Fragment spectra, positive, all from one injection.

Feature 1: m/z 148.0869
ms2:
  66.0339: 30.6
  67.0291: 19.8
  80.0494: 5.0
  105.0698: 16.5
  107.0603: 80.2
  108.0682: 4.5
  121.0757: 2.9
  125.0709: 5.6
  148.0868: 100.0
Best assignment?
Ion formula C8H10N3+; adduct and structure open. (p = 1.00). It comes off at 584 s.
Peaks:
- 66.0339 = C4H4N+ (loss of C4H6N2)
- 67.0291 = C3H3N2+ (loss of C5H7N)
- 80.0494 = C5H6N+ (loss of C3H4N2)
- 107.0603 = C6H7N2+ (loss of C2H3N)
- 148.0868 = C8H10N3+ precursor

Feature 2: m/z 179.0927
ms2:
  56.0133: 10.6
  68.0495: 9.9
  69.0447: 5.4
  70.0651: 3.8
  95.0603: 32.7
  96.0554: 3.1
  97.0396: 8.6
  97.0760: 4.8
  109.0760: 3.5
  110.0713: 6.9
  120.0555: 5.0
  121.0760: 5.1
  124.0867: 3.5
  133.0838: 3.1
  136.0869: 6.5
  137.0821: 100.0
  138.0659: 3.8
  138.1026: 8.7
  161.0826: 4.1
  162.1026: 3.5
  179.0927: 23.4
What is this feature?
Tentative composition C8H11N4O+. (p = 0.57). It comes off at 585 s.
Peaks:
- 56.0133 = C2H2NO+ (loss of C6H9N3)
- 68.0495 = C4H6N+ (loss of C4H5N3O)
- 69.0447 = C3H5N2+ (loss of C5H6N2O)
- 95.0603 = C5H7N2+ (loss of C3H4N2O)
- 97.0396 = C4H5N2O+ (loss of C4H6N2)
- 97.0760 = C5H9N2+ (loss of C3H2N2O)
- 110.0713 = C5H8N3+ (loss of C3H3NO)
- 120.0555 = C6H6N3+ (loss of C2H5NO)
- 121.0760 = C7H9N2+ (loss of CH2N2O)
- 136.0869 = C7H10N3+ (loss of HNCO)
- 137.0821 = C6H9N4+ (loss of C2H2O)
- 161.0826 = C8H9N4+ (loss of H2O)
- 179.0927 = C8H11N4O+ precursor

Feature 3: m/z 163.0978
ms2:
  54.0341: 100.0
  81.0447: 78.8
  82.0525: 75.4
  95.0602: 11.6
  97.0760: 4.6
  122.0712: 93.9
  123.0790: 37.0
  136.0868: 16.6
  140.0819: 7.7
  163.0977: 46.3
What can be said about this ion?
Ion formula C8H11N4+; adduct and structure open. (p = 1.00). It comes off at 585 s.
Peaks:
- 54.0341 = C3H4N+ (loss of C5H7N3)
- 81.0447 = C4H5N2+ (loss of C4H6N2)
- 95.0602 = C5H7N2+ (loss of C3H4N2)
- 97.0760 = C5H9N2+ (loss of C3H2N2)
- 122.0712 = C6H8N3+ (loss of C2H3N)
- 123.0790 = C6H9N3+•
- 136.0868 = C7H10N3+ (loss of HCN)
- 163.0977 = C8H11N4+ precursor

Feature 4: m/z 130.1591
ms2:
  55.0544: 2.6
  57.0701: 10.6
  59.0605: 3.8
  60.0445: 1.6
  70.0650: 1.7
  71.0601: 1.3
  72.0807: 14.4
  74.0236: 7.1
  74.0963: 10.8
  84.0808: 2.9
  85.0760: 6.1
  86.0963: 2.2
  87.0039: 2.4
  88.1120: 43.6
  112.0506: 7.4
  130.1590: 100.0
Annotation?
Ion formula C8H20N+; adduct and structure open. Likely class: Organonitrogen compounds. (p = 1.00). It comes off at 585 s.
Peaks:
- 55.0544 = C4H7+ (loss of C4H13N)
- 57.0701 = C4H9+ (loss of C4H11N)
- 72.0807 = C4H10N+ (loss of C4H10)
- 74.0963 = C4H12N+ (loss of C4H8)
- 86.0963 = C5H12N+ (loss of C3H8)
- 88.1120 = C5H14N+ (loss of C3H6)
- 130.1590 = C8H20N+ precursor

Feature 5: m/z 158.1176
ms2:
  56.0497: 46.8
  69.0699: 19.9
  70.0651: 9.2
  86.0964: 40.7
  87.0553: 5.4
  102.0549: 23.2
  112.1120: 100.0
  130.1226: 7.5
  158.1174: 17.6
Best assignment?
C8H16NO2+; most likely C8H15NO2 as [M+H]+. No structure assigned. Likely class: Carboxylic acids and derivatives. (p = 0.87). It comes off at 586 s.
Candidates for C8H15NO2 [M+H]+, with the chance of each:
- 0.13 2-(ethenylamino)-4-methylpentanoic acid, C=CNC(CC(C)C)C(=O)O
- 0.04 2-methyl-4-(2-methylpropyl)-1,3-oxazolidin-5-one, CC(C)CC1NC(C)OC1=O
- 0.83 something else
Peaks:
- 56.0497 = C3H6N+ (loss of C5H10O2)
- 69.0699 = C5H9+ (loss of C3H7NO2)
- 70.0651 = C4H8N+ (loss of C4H8O2)
- 86.0964 = C5H12N+ (loss of C3H4O2)
- 102.0549 = C4H8NO2+ (loss of C4H8)
- 112.1120 = C7H14N+ (loss of CH2O2)
- 130.1226 = C7H16NO+ (loss of CO)
- 158.1174 = C8H16NO2+ precursor

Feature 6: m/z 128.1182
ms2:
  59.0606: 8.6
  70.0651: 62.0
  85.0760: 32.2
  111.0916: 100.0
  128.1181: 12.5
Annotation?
Ion formula C6H14N3+; adduct and structure open. (p = 1.00). It comes off at 586 s.
Candidates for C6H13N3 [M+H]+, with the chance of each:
- 0.10 2-(2-methyl-4,5-dihydroimidazol-1-yl)ethanamine, CC1=NCCN1CCN
- 0.90 something else
Peaks:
- 59.0606 = C2H7N2+ (loss of C4H7N)
- 70.0651 = C4H8N+ (loss of C2H6N2)
- 85.0760 = C4H9N2+ (loss of C2H5N)
- 111.0916 = C6H11N2+ (loss of NH3)
- 128.1181 = C6H14N3+ precursor

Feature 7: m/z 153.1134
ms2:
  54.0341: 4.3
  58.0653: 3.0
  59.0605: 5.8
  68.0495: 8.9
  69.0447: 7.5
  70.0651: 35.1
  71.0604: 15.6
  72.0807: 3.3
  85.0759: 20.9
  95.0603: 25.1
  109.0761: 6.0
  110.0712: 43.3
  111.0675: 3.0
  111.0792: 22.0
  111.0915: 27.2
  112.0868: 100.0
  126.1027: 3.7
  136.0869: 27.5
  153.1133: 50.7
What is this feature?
Ion formula C7H13N4+; adduct and structure open. (p = 0.98). It comes off at 586 s.
Peaks:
- 54.0341 = C3H4N+ (loss of C4H9N3)
- 59.0605 = C2H7N2+ (loss of C5H6N2)
- 68.0495 = C4H6N+ (loss of C3H7N3)
- 69.0447 = C3H5N2+ (loss of C4H8N2)
- 70.0651 = C4H8N+ (loss of C3H5N3)
- 71.0604 = C3H7N2+ (loss of C4H6N2)
- 85.0759 = C4H9N2+ (loss of C3H4N2)
- 95.0603 = C5H7N2+ (loss of C2H6N2)
- 109.0761 = C6H9N2+ (loss of CH4N2)
- 110.0712 = C5H8N3+ (loss of C2H5N)
- 111.0915 = C6H11N2+ (loss of CH2N2)
- 112.0868 = C5H10N3+ (loss of C2H3N)
- 136.0869 = C7H10N3+ (loss of NH3)
- 153.1133 = C7H13N4+ precursor

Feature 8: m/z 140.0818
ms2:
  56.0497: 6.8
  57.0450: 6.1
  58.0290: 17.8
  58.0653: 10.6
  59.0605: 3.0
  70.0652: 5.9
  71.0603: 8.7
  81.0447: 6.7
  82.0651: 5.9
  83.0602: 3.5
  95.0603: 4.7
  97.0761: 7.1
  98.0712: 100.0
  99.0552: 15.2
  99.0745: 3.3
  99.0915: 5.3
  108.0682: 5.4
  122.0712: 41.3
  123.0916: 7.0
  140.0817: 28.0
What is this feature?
C6H10N3O+; most likely C6H9N3O as [M+H]+. No structure assigned. (p = 0.85). It comes off at 586 s.
Peaks:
- 56.0497 = C3H6N+ (loss of C3H4N2O)
- 57.0450 = C2H5N2+ (loss of C4H5NO)
- 58.0290 = C2H4NO+ (loss of C4H6N2)
- 58.0653 = C3H8N+ (loss of C3H2N2O)
- 70.0652 = C4H8N+ (loss of C2H2N2O)
- 71.0603 = C3H7N2+ (loss of C3H3NO)
- 81.0447 = C4H5N2+ (loss of C2H5NO)
- 82.0651 = C5H8N+ (loss of CH2N2O)
- 95.0603 = C5H7N2+ (loss of CH3NO)
- 97.0761 = C5H9N2+ (loss of HNCO)
- 98.0712 = C4H8N3+ (loss of C2H2O)
- 99.0552 = C4H7N2O+ (loss of C2H3N)
- 122.0712 = C6H8N3+ (loss of H2O)
- 140.0817 = C6H10N3O+ precursor

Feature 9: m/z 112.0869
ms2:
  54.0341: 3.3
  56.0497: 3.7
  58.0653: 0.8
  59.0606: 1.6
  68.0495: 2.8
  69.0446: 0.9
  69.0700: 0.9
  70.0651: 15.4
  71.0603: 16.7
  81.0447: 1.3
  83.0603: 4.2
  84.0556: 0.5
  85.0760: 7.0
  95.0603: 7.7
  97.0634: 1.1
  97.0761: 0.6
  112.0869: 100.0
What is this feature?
Ion formula C5H10N3+; adduct and structure open. (p = 1.00). It comes off at 586 s.
Peaks:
- 54.0341 = C3H4N+ (loss of C2H6N2)
- 56.0497 = C3H6N+ (loss of C2H4N2)
- 58.0653 = C3H8N+ (loss of C2H2N2)
- 59.0606 = C2H7N2+ (loss of C3H3N)
- 68.0495 = C4H6N+ (loss of CH4N2)
- 69.0446 = C3H5N2+ (loss of C2H5N)
- 70.0651 = C4H8N+ (loss of CH2N2)
- 71.0603 = C3H7N2+ (loss of C2H3N)
- 81.0447 = C4H5N2+ (loss of CH5N)
- 83.0603 = C4H7N2+ (loss of CH3N)
- 85.0760 = C4H9N2+ (loss of HCN)
- 95.0603 = C5H7N2+ (loss of NH3)
- 112.0869 = C5H10N3+ precursor

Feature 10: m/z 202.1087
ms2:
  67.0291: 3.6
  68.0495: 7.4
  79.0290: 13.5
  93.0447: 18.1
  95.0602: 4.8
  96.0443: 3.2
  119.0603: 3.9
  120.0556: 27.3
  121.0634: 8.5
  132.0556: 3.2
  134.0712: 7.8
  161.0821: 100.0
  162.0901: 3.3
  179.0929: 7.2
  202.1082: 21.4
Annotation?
Ion formula C10H12N5+; adduct and structure open. (p = 1.00). It comes off at 587 s.
Peaks:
- 68.0495 = C4H6N+ (loss of C6H6N4)
- 79.0290 = C4H3N2+ (loss of C6H9N3)
- 93.0447 = C5H5N2+ (loss of C5H7N3)
- 95.0602 = C5H7N2+ (loss of C5H5N3)
- 120.0556 = C6H6N3+ (loss of C4H6N2)
- 134.0712 = C7H8N3+ (loss of C3H4N2)
- 161.0821 = C8H9N4+ (loss of C2H3N)
- 202.1082 = C10H12N5+ precursor

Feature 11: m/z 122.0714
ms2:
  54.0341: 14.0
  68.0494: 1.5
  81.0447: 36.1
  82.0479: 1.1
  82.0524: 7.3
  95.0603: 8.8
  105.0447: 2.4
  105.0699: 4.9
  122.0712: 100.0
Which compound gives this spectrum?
Ion formula C6H8N3+; adduct and structure open. (p = 1.00). It comes off at 587 s.
Peaks:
- 54.0341 = C3H4N+ (loss of C3H4N2)
- 68.0494 = C4H6N+ (loss of C2H2N2)
- 81.0447 = C4H5N2+ (loss of C2H3N)
- 95.0603 = C5H7N2+ (loss of HCN)
- 105.0447 = C6H5N2+ (loss of NH3)
- 122.0712 = C6H8N3+ precursor

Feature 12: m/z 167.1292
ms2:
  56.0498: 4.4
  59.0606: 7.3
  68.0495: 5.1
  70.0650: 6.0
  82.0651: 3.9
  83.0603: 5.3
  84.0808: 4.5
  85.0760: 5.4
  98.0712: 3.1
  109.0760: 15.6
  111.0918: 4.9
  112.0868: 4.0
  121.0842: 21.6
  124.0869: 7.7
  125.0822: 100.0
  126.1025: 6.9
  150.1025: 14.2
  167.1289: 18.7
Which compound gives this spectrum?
Ion formula C8H15N4+; adduct and structure open. (p = 0.98). It comes off at 587 s.
Peaks:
- 56.0498 = C3H6N+ (loss of C5H9N3)
- 59.0606 = C2H7N2+ (loss of C6H8N2)
- 68.0495 = C4H6N+ (loss of C4H9N3)
- 70.0650 = C4H8N+ (loss of C4H7N3)
- 83.0603 = C4H7N2+ (loss of C4H8N2)
- 84.0808 = C5H10N+ (loss of C3H5N3)
- 85.0760 = C4H9N2+ (loss of C4H6N2)
- 109.0760 = C6H9N2+ (loss of C2H6N2)
- 111.0918 = C6H11N2+ (loss of C2H4N2)
- 112.0868 = C5H10N3+ (loss of C3H5N)
- 124.0869 = C6H10N3+ (loss of C2H5N)
- 125.0822 = C5H9N4+ (loss of C3H6)
- 126.1025 = C6H12N3+ (loss of C2H3N)
- 150.1025 = C8H12N3+ (loss of NH3)
- 167.1289 = C8H15N4+ precursor

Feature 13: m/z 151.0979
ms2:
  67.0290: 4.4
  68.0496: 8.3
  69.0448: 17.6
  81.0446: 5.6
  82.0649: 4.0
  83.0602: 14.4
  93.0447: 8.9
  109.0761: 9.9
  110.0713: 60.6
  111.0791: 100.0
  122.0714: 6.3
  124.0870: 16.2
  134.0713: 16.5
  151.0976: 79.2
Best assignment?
Ion formula C7H11N4+; adduct and structure open. (p = 0.99). It comes off at 588 s.
Peaks:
- 67.0290 = C3H3N2+ (loss of C4H8N2)
- 68.0496 = C4H6N+ (loss of C3H5N3)
- 69.0448 = C3H5N2+ (loss of C4H6N2)
- 81.0446 = C4H5N2+ (loss of C3H6N2)
- 82.0649 = C5H8N+ (loss of C2H3N3)
- 83.0602 = C4H7N2+ (loss of C3H4N2)
- 93.0447 = C5H5N2+ (loss of C2H6N2)
- 109.0761 = C6H9N2+ (loss of CH2N2)
- 110.0713 = C5H8N3+ (loss of C2H3N)
- 122.0714 = C6H8N3+ (loss of CH3N)
- 124.0870 = C6H10N3+ (loss of HCN)
- 134.0713 = C7H8N3+ (loss of NH3)
- 151.0976 = C7H11N4+ precursor

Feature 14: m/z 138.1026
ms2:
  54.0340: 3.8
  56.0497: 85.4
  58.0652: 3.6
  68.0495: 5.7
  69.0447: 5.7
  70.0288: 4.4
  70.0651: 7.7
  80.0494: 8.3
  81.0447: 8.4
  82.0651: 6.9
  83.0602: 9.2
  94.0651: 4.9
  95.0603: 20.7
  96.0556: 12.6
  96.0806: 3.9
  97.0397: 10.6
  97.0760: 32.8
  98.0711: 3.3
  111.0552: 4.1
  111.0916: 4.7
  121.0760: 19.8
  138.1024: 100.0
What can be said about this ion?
Ion formula C7H12N3+; adduct and structure open. (p = 1.00). It comes off at 588 s.
Peaks:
- 54.0340 = C3H4N+ (loss of C4H8N2)
- 56.0497 = C3H6N+ (loss of C4H6N2)
- 58.0652 = C3H8N+ (loss of C4H4N2)
- 68.0495 = C4H6N+ (loss of C3H6N2)
- 69.0447 = C3H5N2+ (loss of C4H7N)
- 70.0651 = C4H8N+ (loss of C3H4N2)
- 80.0494 = C5H6N+ (loss of C2H6N2)
- 81.0447 = C4H5N2+ (loss of C3H7N)
- 82.0651 = C5H8N+ (loss of C2H4N2)
- 83.0602 = C4H7N2+ (loss of C3H5N)
- 94.0651 = C6H8N+ (loss of CH4N2)
- 95.0603 = C5H7N2+ (loss of C2H5N)
- 96.0556 = C4H6N3+ (loss of C3H6)
- 96.0806 = C6H10N+ (loss of CH2N2)
- 97.0760 = C5H9N2+ (loss of C2H3N)
- 111.0916 = C6H11N2+ (loss of HCN)
- 121.0760 = C7H9N2+ (loss of NH3)
- 138.1024 = C7H12N3+ precursor

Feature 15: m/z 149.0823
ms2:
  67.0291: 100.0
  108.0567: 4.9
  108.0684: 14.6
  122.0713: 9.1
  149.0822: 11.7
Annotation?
Ion formula C7H9N4+; adduct and structure open. (p = 1.00). It comes off at 588 s.
Peaks:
- 67.0291 = C3H3N2+ (loss of C4H6N2)
- 108.0684 = C6H8N2+•
- 122.0713 = C6H8N3+ (loss of HCN)
- 149.0822 = C7H9N4+ precursor

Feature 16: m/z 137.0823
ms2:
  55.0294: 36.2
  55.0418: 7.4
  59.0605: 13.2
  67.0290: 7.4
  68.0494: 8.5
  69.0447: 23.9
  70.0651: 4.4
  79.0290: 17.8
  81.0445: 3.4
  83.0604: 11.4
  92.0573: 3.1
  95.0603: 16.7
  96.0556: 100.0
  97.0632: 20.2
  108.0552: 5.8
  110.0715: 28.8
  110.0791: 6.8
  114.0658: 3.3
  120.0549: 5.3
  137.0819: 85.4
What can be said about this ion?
Ion formula C6H9N4+; adduct and structure open. (p = 1.00). It comes off at 588 s.
Peaks:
- 55.0294 = C2H3N2+ (loss of C4H6N2)
- 59.0605 = C2H7N2+ (loss of C4H2N2)
- 67.0290 = C3H3N2+ (loss of C3H6N2)
- 68.0494 = C4H6N+ (loss of C2H3N3)
- 69.0447 = C3H5N2+ (loss of C3H4N2)
- 70.0651 = C4H8N+ (loss of C2HN3)
- 79.0290 = C4H3N2+ (loss of C2H6N2)
- 83.0604 = C4H7N2+ (loss of C2H2N2)
- 95.0603 = C5H7N2+ (loss of CH2N2)
- 96.0556 = C4H6N3+ (loss of C2H3N)
- 108.0552 = C5H6N3+ (loss of CH3N)
- 110.0715 = C5H8N3+ (loss of HCN)
- 120.0549 = C6H6N3+ (loss of NH3)
- 137.0819 = C6H9N4+ precursor

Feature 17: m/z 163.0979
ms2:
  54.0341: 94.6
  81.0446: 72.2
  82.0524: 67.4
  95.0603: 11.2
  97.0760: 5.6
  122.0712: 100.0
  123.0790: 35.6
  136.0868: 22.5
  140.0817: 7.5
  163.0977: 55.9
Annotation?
Ion formula C8H11N4+; adduct and structure open. (p = 1.00). It comes off at 588 s.
Peaks:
- 54.0341 = C3H4N+ (loss of C5H7N3)
- 81.0446 = C4H5N2+ (loss of C4H6N2)
- 95.0603 = C5H7N2+ (loss of C3H4N2)
- 97.0760 = C5H9N2+ (loss of C3H2N2)
- 122.0712 = C6H8N3+ (loss of C2H3N)
- 123.0790 = C6H9N3+•
- 136.0868 = C7H10N3+ (loss of HCN)
- 163.0977 = C8H11N4+ precursor

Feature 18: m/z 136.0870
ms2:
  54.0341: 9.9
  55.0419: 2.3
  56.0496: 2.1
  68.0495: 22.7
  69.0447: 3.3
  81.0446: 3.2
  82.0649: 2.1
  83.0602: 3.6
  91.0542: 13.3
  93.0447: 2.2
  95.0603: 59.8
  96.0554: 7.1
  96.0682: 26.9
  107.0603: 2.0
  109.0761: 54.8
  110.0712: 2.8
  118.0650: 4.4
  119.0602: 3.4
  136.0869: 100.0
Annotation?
Ion formula C7H10N3+; adduct and structure open. (p = 1.00). It comes off at 588 s.
Peaks:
- 54.0341 = C3H4N+ (loss of C4H6N2)
- 68.0495 = C4H6N+ (loss of C3H4N2)
- 69.0447 = C3H5N2+ (loss of C4H5N)
- 81.0446 = C4H5N2+ (loss of C3H5N)
- 83.0602 = C4H7N2+ (loss of C3H3N)
- 95.0603 = C5H7N2+ (loss of C2H3N)
- 96.0554 = C4H6N3+ (loss of C3H4)
- 109.0761 = C6H9N2+ (loss of HCN)
- 110.0712 = C5H8N3+ (loss of C2H2)
- 119.0602 = C7H7N2+ (loss of NH3)
- 136.0869 = C7H10N3+ precursor

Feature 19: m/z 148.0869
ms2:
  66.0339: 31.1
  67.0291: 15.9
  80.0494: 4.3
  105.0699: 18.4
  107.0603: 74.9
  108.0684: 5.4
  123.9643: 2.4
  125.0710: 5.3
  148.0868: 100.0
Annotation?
Ion formula C8H10N3+; adduct and structure open. (p = 1.00). It comes off at 588 s.
Peaks:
- 66.0339 = C4H4N+ (loss of C4H6N2)
- 67.0291 = C3H3N2+ (loss of C5H7N)
- 80.0494 = C5H6N+ (loss of C3H4N2)
- 107.0603 = C6H7N2+ (loss of C2H3N)
- 148.0868 = C8H10N3+ precursor

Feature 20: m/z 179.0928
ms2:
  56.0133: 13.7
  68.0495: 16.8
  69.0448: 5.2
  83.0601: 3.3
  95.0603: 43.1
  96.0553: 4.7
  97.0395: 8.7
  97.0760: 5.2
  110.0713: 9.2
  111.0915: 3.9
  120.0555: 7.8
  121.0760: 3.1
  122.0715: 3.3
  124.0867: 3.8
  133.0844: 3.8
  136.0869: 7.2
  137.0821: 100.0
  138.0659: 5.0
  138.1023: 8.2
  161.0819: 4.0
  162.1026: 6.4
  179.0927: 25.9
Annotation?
Ion formula C8H11N4O+; adduct and structure open. (p = 0.98). It comes off at 589 s.
Peaks:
- 56.0133 = C2H2NO+ (loss of C6H9N3)
- 68.0495 = C4H6N+ (loss of C4H5N3O)
- 69.0448 = C3H5N2+ (loss of C5H6N2O)
- 95.0603 = C5H7N2+ (loss of C3H4N2O)
- 96.0553 = C4H6N3+ (loss of C4H5NO)
- 97.0395 = C4H5N2O+ (loss of C4H6N2)
- 97.0760 = C5H9N2+ (loss of C3H2N2O)
- 110.0713 = C5H8N3+ (loss of C3H3NO)
- 120.0555 = C6H6N3+ (loss of C2H5NO)
- 136.0869 = C7H10N3+ (loss of HNCO)
- 137.0821 = C6H9N4+ (loss of C2H2O)
- 138.0659 = C6H8N3O+ (loss of C2H3N)
- 161.0819 = C8H9N4+ (loss of H2O)
- 179.0927 = C8H11N4O+ precursor

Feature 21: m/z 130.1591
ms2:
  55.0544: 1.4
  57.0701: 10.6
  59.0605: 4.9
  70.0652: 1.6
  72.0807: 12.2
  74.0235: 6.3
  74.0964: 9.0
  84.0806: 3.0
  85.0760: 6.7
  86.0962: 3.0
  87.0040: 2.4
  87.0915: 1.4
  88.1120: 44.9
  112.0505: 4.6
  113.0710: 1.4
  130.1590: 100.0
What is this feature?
Ion formula C8H20N+; adduct and structure open. Likely class: Organonitrogen compounds. (p = 1.00). It comes off at 589 s.
Peaks:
- 57.0701 = C4H9+ (loss of C4H11N)
- 72.0807 = C4H10N+ (loss of C4H10)
- 74.0964 = C4H12N+ (loss of C4H8)
- 86.0962 = C5H12N+ (loss of C3H8)
- 88.1120 = C5H14N+ (loss of C3H6)
- 130.1590 = C8H20N+ precursor

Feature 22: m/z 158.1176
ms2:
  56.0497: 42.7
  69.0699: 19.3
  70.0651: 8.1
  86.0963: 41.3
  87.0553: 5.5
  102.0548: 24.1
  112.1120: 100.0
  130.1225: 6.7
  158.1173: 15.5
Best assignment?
C8H16NO2+; most likely C8H15NO2 as [M+H]+. No structure assigned. Likely class: Carboxylic acids and derivatives. (p = 0.87). It comes off at 589 s.
Candidates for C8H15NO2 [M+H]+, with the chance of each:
- 0.13 2-(ethenylamino)-4-methylpentanoic acid, C=CNC(CC(C)C)C(=O)O
- 0.04 2-methyl-4-(2-methylpropyl)-1,3-oxazolidin-5-one, CC(C)CC1NC(C)OC1=O
- 0.83 something else
Peaks:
- 56.0497 = C3H6N+ (loss of C5H10O2)
- 69.0699 = C5H9+ (loss of C3H7NO2)
- 70.0651 = C4H8N+ (loss of C4H8O2)
- 86.0963 = C5H12N+ (loss of C3H4O2)
- 102.0548 = C4H8NO2+ (loss of C4H8)
- 112.1120 = C7H14N+ (loss of CH2O2)
- 130.1225 = C7H16NO+ (loss of CO)
- 158.1173 = C8H16NO2+ precursor

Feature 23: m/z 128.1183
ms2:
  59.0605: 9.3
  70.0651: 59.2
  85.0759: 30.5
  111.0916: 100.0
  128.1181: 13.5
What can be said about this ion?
Ion formula C6H14N3+; adduct and structure open. (p = 1.00). It comes off at 590 s.
Candidates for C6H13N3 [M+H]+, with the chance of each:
- 0.10 2-(2-methyl-4,5-dihydroimidazol-1-yl)ethanamine, CC1=NCCN1CCN
- 0.90 something else
Peaks:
- 59.0605 = C2H7N2+ (loss of C4H7N)
- 70.0651 = C4H8N+ (loss of C2H6N2)
- 85.0759 = C4H9N2+ (loss of C2H5N)
- 111.0916 = C6H11N2+ (loss of NH3)
- 128.1181 = C6H14N3+ precursor

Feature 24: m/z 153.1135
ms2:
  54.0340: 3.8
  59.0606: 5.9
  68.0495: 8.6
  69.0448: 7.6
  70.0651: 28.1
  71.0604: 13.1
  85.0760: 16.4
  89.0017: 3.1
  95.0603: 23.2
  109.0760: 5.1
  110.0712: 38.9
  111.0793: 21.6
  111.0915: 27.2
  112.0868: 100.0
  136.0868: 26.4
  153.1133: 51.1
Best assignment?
Ion formula C7H13N4+; adduct and structure open. (p = 1.00). It comes off at 590 s.
Peaks:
- 59.0606 = C2H7N2+ (loss of C5H6N2)
- 68.0495 = C4H6N+ (loss of C3H7N3)
- 69.0448 = C3H5N2+ (loss of C4H8N2)
- 70.0651 = C4H8N+ (loss of C3H5N3)
- 71.0604 = C3H7N2+ (loss of C4H6N2)
- 85.0760 = C4H9N2+ (loss of C3H4N2)
- 95.0603 = C5H7N2+ (loss of C2H6N2)
- 109.0760 = C6H9N2+ (loss of CH4N2)
- 110.0712 = C5H8N3+ (loss of C2H5N)
- 111.0915 = C6H11N2+ (loss of CH2N2)
- 112.0868 = C5H10N3+ (loss of C2H3N)
- 136.0868 = C7H10N3+ (loss of NH3)
- 153.1133 = C7H13N4+ precursor

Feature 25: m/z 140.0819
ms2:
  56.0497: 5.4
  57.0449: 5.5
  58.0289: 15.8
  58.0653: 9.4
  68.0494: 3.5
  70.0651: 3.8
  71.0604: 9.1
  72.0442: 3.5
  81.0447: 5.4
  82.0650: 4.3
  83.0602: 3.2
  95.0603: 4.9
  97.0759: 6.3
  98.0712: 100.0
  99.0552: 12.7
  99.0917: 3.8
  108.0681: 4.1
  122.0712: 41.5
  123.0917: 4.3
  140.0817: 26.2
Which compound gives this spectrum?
C6H10N3O+; most likely C6H9N3O as [M+H]+. No structure assigned. (p = 0.85). It comes off at 590 s.
Peaks:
- 56.0497 = C3H6N+ (loss of C3H4N2O)
- 57.0449 = C2H5N2+ (loss of C4H5NO)
- 58.0289 = C2H4NO+ (loss of C4H6N2)
- 58.0653 = C3H8N+ (loss of C3H2N2O)
- 71.0604 = C3H7N2+ (loss of C3H3NO)
- 81.0447 = C4H5N2+ (loss of C2H5NO)
- 82.0650 = C5H8N+ (loss of CH2N2O)
- 95.0603 = C5H7N2+ (loss of CH3NO)
- 97.0759 = C5H9N2+ (loss of HNCO)
- 98.0712 = C4H8N3+ (loss of C2H2O)
- 99.0552 = C4H7N2O+ (loss of C2H3N)
- 122.0712 = C6H8N3+ (loss of H2O)
- 140.0817 = C6H10N3O+ precursor

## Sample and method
Organism or sample type: Mus musculus
Acquired on: Q Exactive
Study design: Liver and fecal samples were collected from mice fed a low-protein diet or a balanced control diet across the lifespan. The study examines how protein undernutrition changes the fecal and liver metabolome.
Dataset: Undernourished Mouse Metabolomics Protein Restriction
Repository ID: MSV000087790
